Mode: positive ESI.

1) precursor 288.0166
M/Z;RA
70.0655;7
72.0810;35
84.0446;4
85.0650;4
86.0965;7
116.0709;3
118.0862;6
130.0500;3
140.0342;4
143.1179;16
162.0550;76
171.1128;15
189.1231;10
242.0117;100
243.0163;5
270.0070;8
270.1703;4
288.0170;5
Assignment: C10H10NO7S+; most likely C10H9NO7S as [M+H]+. No structure assigned. (p = 0.92). Observed at 63 s.
Assigned peaks: 288.0170 C10H10NO7S+ (precursor); 270.0070 C10H8NO6S+; 242.0117 C9H8NO5S+; 162.0550 C9H8NO2+
Chance of each structure for C10H9NO7S [M+H]+: O=C(O)CC1C(=O)Nc2ccc(OS(=O)(=O)O)cc21 (in silico) (0.11); something else (0.89)

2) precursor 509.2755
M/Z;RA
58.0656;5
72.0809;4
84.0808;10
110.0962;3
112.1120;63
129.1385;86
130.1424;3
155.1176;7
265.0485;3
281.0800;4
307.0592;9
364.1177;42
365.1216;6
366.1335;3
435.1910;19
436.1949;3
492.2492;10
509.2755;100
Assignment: C28H37N4O5+; most likely C28H36N4O5 as [M+H]+. No structure assigned. (p = 0.98). Observed at 67 s.
Assigned peaks: 509.2755 C28H37N4O5+ (precursor); 492.2492 C28H34N3O5+; 435.1910 C25H27N2O5+; 364.1177 C21H18NO5+; 307.0592 C18H11O5+; 281.0800 C17H13O4+; 155.1176 C8H15N2O+; 129.1385 C7H17N2+; 112.1120 C7H14N+; 84.0808 C5H10N+; 72.0809 C4H10N+; 58.0656 C3H8N+

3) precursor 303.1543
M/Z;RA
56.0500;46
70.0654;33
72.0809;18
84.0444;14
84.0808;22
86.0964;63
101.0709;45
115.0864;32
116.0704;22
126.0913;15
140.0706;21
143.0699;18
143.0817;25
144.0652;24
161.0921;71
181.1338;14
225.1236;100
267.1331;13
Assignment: Tentative composition C13H23N2O6+. Likely class: Carboxylic acids and derivatives. (p = 0.55). Observed at 67 s.
Assigned peaks: 267.1331 C13H19N2O4+; 225.1236 C11H17N2O3+; 181.1338 C10H17N2O+; 161.0921 C6H13N2O3+; 144.0652 C6H10NO3+; 143.0817 C6H11N2O2+; 143.0699 C7H11O3+; 140.0706 C7H10NO2+; 126.0913 C7H12NO+; 116.0704 C5H10NO2+; 115.0864 C5H11N2O+; 101.0709 C4H9N2O+; 86.0964 C5H12N+; 84.0808 C5H10N+; 84.0444 C4H6NO+; 72.0809 C4H10N+; 70.0654 C4H8N+; 56.0500 C3H6N+

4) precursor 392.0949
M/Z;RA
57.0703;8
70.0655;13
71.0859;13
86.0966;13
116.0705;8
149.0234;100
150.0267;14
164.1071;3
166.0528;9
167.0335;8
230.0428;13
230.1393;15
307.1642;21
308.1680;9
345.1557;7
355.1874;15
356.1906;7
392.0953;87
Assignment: C16H19NNaO9+; most likely C16H19NO9 as [M+Na]+. No structure assigned. This ion alone may not settle the call. (p = 0.90). Observed at 76 s.
Assigned peaks: 392.0953 C16H19NNaO9+ (precursor); 230.0428 C10H9NNaO4+; 167.0335 C8H7O4+; 149.0234 C8H5O3+; 116.0705 C5H10NO2+; 86.0966 C5H12N+; 71.0859 C5H11+; 70.0655 C4H8N+; 57.0703 C4H9+

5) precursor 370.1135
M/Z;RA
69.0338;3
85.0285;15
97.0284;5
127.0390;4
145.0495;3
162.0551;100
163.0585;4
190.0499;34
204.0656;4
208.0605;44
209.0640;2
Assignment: C16H20NO9+; most likely C16H19NO9 as [M+H]+. No structure assigned. Likely class: Indoles and derivatives. (p = 1.00). Observed at 81 s.
Assigned peaks: 208.0605 C10H10NO4+; 190.0499 C10H8NO3+; 162.0551 C9H8NO2+; 127.0390 C6H7O3+; 97.0284 C5H5O2+; 85.0285 C4H5O2+
Chance of each structure for C16H19NO9 [M+H]+: 7-hydroxy-2-oxindole-3-acetic acid beta-glucoside, O=C(O)CC1C(=O)Nc2c(OC3OC(CO)C(O)C(O)C3O)cccc21 (0.15); something else (0.85)

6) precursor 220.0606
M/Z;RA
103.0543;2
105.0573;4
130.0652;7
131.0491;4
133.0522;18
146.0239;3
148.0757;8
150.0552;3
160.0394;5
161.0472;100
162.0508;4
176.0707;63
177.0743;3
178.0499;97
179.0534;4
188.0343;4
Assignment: Composition C11H10NO4+; not identified further. (p = 0.99). Observed at 83 s.
Assigned peaks: 188.0343 C10H6NO3+; 178.0499 C9H8NO3+; 176.0707 C10H10NO2+; 161.0472 C9H7NO2+•; 160.0394 C9H6NO2+; 148.0757 C9H10NO+; 133.0522 C8H7NO+•; 130.0652 C9H8N+

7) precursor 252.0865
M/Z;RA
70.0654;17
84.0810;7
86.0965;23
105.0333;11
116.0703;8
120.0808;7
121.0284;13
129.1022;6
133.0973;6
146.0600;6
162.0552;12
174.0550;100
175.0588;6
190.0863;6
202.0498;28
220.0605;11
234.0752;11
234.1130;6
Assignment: C12H14NO5+; most likely C12H13NO5 as [M+H]+. No structure assigned. (p = 0.91). Observed at 83 s.
Assigned peaks: 234.0752 C12H12NO4+; 220.0605 C11H10NO4+; 202.0498 C11H8NO3+; 190.0863 C11H12NO2+; 174.0550 C10H8NO2+; 162.0552 C9H8NO2+; 146.0600 C9H8NO+; 121.0284 C7H5O2+; 120.0808 C8H10N+; 116.0703 C5H10NO2+; 105.0333 C7H5O+; 84.0810 C5H10N+; 70.0654 C4H8N+

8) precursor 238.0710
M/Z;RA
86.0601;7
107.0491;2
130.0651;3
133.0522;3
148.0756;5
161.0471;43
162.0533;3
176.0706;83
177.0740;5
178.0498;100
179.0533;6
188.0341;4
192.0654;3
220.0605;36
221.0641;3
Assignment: C11H12NO5+; most likely C11H11NO5 as [M+H]+. No structure assigned. (p = 0.92). Observed at 84 s.
Assigned peaks: 220.0605 C11H10NO4+; 178.0498 C9H8NO3+; 176.0706 C10H10NO2+; 161.0471 C9H7NO2+•; 148.0756 C9H10NO+; 86.0601 C4H8NO+

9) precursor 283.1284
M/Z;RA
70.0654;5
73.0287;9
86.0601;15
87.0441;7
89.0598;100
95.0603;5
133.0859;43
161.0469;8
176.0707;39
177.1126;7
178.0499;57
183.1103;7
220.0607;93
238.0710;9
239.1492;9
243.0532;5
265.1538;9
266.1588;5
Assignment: Composition C13H19N2O5+; not identified further. (p = 0.92). Observed at 84 s.
Assigned peaks: 238.0710 C11H12NO5+; 220.0607 C11H10NO4+; 178.0499 C9H8NO3+; 176.0707 C10H10NO2+; 133.0859 C6H13O3+; 95.0603 C5H7N2+; 89.0598 C4H9O2+; 87.0441 C4H7O2+; 86.0601 C4H8NO+; 73.0287 C3H5O2+; 70.0654 C4H8N+

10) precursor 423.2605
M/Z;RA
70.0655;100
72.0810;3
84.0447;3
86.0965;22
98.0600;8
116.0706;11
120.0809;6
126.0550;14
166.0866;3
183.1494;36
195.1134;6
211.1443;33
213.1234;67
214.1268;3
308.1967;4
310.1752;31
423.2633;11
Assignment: C21H35N4O5+; most likely C21H34N4O5 as [M+H]+. No structure assigned. (p = 0.99). Observed at 86 s.
Assigned peaks: 423.2633 C21H35N4O5+ (precursor); 310.1752 C15H24N3O4+; 213.1234 C10H17N2O3+; 211.1443 C11H19N2O2+; 195.1134 C10H15N2O2+; 183.1494 C10H19N2O+; 126.0550 C6H8NO2+; 120.0809 C8H10N+; 116.0706 C5H10NO2+; 98.0600 C5H8NO+; 86.0965 C5H12N+; 70.0655 C4H8N+
Chance of each structure for C21H34N4O5 [M+H]+: CC(C)CC(N)C(=O)N1CCCC1C(=O)N1CCCC1C(=O)N1CCCC1C(=O)O (in silico) (0.12); CCC(C)C(N)C(=O)N1CCCC1C(=O)N1CCCC1C(=O)N1CCCC1C(=O)O (in silico) (0.09); something else (0.79)

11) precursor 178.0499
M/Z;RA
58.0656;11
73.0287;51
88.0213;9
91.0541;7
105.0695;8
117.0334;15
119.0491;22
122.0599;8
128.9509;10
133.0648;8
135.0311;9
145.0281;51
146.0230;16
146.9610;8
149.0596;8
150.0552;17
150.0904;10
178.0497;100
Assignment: Composition C9H8NO3+; not identified further. (p = 0.99). Observed at 88 s.
Assigned peaks: 178.0497 C9H8NO3+ (precursor); 150.0552 C8H8NO2+; 135.0311 C7H5NO2+•; 122.0599 C7H8NO+; 119.0491 C8H7O+; 117.0334 C8H5O+; 91.0541 C7H7+; 73.0287 C3H5O2+

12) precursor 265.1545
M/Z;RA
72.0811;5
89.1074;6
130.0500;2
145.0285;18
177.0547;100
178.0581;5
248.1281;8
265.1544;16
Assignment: Putatively Feruloylputrescine (C14H20N2O3, [M+H]+): COc1cc(C=CC(=O)NCCCCN)ccc1O. Observed at 89 s.
Assigned peaks: 265.1544 C14H21N2O3+ (precursor); 248.1281 C14H18NO3+; 177.0547 C10H9O3+ feruloyl acylium; 145.0285 C9H5O2+; 89.1074 C4H13N2+ from *NCCCCN; 72.0811 C4H10N+ from *CCCCN

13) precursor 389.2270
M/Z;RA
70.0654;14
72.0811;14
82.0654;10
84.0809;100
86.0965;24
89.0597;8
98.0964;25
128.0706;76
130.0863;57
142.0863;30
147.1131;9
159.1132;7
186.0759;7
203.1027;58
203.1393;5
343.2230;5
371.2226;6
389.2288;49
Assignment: C18H33N2O7+; most likely C18H32N2O7 as [M+H]+. No structure assigned. Likely class: Carboxylic acids and derivatives. (p = 0.95). Observed at 92 s.
Assigned peaks: 389.2288 C18H33N2O7+ (precursor); 343.2230 C17H31N2O5+; 203.1393 C9H19N2O3+; 203.1027 C8H15N2O4+; 186.0759 C8H12NO4+; 159.1132 C7H15N2O2+; 147.1131 C6H15N2O2+; 142.0863 C7H12NO2+; 130.0863 C6H12NO2+; 128.0706 C6H10NO2+; 98.0964 C6H12N+; 89.0597 C4H9O2+; 86.0965 C5H12N+; 84.0809 C5H10N+; 82.0654 C5H8N+; 72.0811 C4H10N+; 70.0654 C4H8N+

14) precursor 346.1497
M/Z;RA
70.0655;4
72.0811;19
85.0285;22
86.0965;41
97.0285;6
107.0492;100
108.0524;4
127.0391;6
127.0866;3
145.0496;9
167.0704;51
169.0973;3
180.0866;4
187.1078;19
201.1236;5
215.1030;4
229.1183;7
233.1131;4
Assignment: Composition C15H24NO8+; not identified further. (p = 0.99). Observed at 99 s.
Assigned peaks: 167.0704 C9H11O3+; 145.0496 C6H9O4+; 127.0391 C6H7O3+; 107.0492 C7H7O+; 97.0285 C5H5O2+; 85.0285 C4H5O2+

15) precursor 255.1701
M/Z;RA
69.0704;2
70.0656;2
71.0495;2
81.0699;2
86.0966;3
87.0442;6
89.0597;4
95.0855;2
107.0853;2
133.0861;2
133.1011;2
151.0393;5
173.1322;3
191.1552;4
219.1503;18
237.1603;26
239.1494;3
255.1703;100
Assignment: Tentative composition C13H23N2O3+. (p = 0.85). Observed at 99 s.
Assigned peaks: 255.1703 C13H23N2O3+ (precursor); 237.1603 C13H21N2O2+; 219.1503 C13H19N2O+; 191.1552 C12H19N2+; 133.1011 C10H13+; 107.0853 C8H11+; 95.0855 C7H11+; 87.0442 C4H7O2+; 86.0966 C5H12N+; 81.0699 C6H9+; 71.0495 C4H7O+; 70.0656 C4H8N+; 69.0704 C5H9+

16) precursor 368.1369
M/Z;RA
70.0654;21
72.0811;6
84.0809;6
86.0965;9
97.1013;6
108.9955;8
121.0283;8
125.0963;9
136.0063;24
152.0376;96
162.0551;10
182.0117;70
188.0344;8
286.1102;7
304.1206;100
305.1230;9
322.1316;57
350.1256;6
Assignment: C14H26NO8S+; most likely C14H25NO8S as [M+H]+. No structure assigned. (p = 0.94). Observed at 100 s.
Assigned peaks: 350.1256 C14H24NO7S+; 322.1316 C13H24NO6S+; 304.1206 C13H22NO5S+; 286.1102 C13H20NO4S+; 188.0344 C10H6NO3+; 182.0117 C4H8NO5S+; 162.0551 C9H8NO2+; 152.0376 C4H10NO3S+; 136.0063 C3H6NO3S+; 125.0963 C8H13O+; 121.0283 C7H5O2+; 108.9955 C2H5O3S+; 97.1013 C7H13+; 86.0965 C5H12N+; 84.0809 C5H10N+; 72.0811 C4H10N+; 70.0654 C4H8N+
Chance of each structure for C14H25NO8S [M+H]+: O=C(O)CCCCCCCC(=O)CC(NCCS(=O)(=O)O)C(=O)O (in silico) (0.16); something else (0.84)

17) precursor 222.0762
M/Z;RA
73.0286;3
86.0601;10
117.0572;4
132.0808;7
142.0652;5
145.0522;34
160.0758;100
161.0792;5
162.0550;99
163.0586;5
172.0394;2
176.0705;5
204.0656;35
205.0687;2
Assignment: Composition C11H12NO4+; not identified further. (p = 1.00). Observed at 103 s.
Assigned peaks: 204.0656 C11H10NO3+; 176.0705 C10H10NO2+; 162.0550 C9H8NO2+; 160.0758 C10H10NO+; 145.0522 C9H7NO+•; 142.0652 C10H8N+; 132.0808 C9H10N+; 86.0601 C4H8NO+

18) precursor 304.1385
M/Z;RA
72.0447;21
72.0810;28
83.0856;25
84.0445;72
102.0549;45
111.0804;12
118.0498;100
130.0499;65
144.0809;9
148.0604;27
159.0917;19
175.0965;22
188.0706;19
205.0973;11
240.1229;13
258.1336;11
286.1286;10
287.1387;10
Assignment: C13H22NO7+; most likely C13H21NO7 as [M+H]+. No structure assigned. Likely class: Carboxylic acids and derivatives. (p = 0.94). Observed at 104 s.
Assigned peaks: 286.1286 C13H20NO6+; 258.1336 C12H20NO5+; 240.1229 C12H18NO4+; 188.0706 C11H10NO2+; 175.0965 C8H15O4+; 148.0604 C5H10NO4+; 144.0809 C10H10N+; 130.0499 C5H8NO3+; 118.0498 C4H8NO3+; 111.0804 C7H11O+; 102.0549 C4H8NO2+; 84.0445 C4H6NO+; 83.0856 C6H11+; 72.0810 C4H10N+; 72.0447 C3H6NO+
Chance of each structure for C13H21NO7 [M+H]+: O=C(O)CCCCCCC(=O)NC(CCC(=O)O)C(=O)O (in silico) (0.18); something else (0.82)

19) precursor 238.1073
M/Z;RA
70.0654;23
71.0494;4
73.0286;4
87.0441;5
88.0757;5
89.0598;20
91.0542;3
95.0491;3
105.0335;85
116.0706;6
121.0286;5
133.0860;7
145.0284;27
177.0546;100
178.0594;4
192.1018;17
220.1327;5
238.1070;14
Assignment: C12H16NO4+; most likely C12H15NO4 as [M+H]+. No structure assigned. (p = 0.82). Observed at 104 s.
Assigned peaks: 238.1070 C12H16NO4+ (precursor); 192.1018 C11H14NO2+; 177.0546 C10H9O3+; 145.0284 C9H5O2+; 133.0860 C6H13O3+; 121.0286 C7H5O2+; 116.0706 C5H10NO2+; 105.0335 C7H5O+; 89.0598 C4H9O2+; 88.0757 C4H10NO+; 87.0441 C4H7O2+; 71.0494 C4H7O+; 70.0654 C4H8N+
Chance of each structure for C12H15NO4 [M+H]+: 2-benzamido-5-hydroxypentanoic acid, O=C(NC(CCCO)C(=O)O)c1ccccc1 (0.06); 2-amino-5-benzoyloxypentanoic acid, NC(CCCOC(=O)c1ccccc1)C(=O)O (0.05); something else (0.89)

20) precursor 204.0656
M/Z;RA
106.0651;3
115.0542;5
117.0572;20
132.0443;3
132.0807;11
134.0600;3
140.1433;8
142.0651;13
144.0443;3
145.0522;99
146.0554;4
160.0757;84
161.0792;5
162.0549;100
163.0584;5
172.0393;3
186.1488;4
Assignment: C11H10NO3+; most likely C11H9NO3 as [M+H]+. No structure assigned. (p = 0.95). Observed at 105 s.
Assigned peaks: 162.0549 C9H8NO2+; 160.0757 C10H10NO+; 145.0522 C9H7NO+•; 142.0651 C10H8N+; 132.0807 C9H10N+; 117.0572 C8H7N+•; 115.0542 C9H7+

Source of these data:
Source given for the study: environmental samples
Mass spectrometer: Q Exactive
Study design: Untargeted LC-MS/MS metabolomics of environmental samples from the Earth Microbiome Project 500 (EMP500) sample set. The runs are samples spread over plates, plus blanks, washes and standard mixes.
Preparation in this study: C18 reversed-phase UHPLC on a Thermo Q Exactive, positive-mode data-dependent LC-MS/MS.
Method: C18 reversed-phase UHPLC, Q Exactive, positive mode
Project: EMP 500 Metabolomics
